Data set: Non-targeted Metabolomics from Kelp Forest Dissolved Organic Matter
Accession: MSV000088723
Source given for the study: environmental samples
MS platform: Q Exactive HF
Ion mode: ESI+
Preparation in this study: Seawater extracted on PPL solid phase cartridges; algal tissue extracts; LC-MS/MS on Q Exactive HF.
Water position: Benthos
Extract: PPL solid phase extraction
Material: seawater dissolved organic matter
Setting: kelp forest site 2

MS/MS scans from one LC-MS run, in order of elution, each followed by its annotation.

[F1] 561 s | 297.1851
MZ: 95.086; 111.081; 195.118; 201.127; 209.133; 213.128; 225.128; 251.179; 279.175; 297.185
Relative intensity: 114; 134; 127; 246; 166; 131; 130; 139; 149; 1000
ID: The ion is C20H25O2+. Confidence 1.00.
Fragment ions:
  95.086: C7H11+
  111.081: C7H11O+
  195.118: C15H15+
  201.127: C14H17O+ (C6H8O lost)
  209.133: C16H17+ (C4H8O2 lost)
  213.128: C15H17O+ (C5H8O lost)
  225.128: C16H17O+ (C4H8O lost)
  251.179: C19H23+ (CH2O2 lost)
  279.175: C20H23O+ (H2O lost)
  297.185: C20H25O2+ (precursor)

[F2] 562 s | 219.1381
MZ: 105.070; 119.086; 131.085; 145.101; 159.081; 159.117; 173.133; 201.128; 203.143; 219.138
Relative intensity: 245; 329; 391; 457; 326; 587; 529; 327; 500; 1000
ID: The ion is C14H19O2+. Confidence 0.99.
Fragment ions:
  105.070: C8H9+
  119.086: C9H11+
  131.085: C10H11+ (C4H8O2 lost)
  145.101: C11H13+ (C3H6O2 lost)
  159.081: C11H11O+ (C3H8O lost)
  159.117: C12H15+ (C2H4O2 lost)
  173.133: C13H17+ (CH2O2 lost)
  201.128: C14H17O+ (H2O lost)
  219.138: C14H19O2+ (precursor)

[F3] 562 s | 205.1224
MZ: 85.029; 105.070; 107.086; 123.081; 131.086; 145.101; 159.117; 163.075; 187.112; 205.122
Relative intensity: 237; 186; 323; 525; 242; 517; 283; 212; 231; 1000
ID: The ion is C13H17O2+. Confidence 1.00.
Fragment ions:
  85.029: C4H5O2+
  105.070: C8H9+
  107.086: C8H11+ (C5H6O2 lost)
  123.081: C8H11O+ (C5H6O lost)
  131.086: C10H11+ (C3H6O2 lost)
  145.101: C11H13+ (C2H4O2 lost)
  159.117: C12H15+ (CH2O2 lost)
  163.075: C10H11O2+ (C3H6 lost)
  187.112: C13H15O+ (H2O lost)
  205.122: C13H17O2+ (precursor)
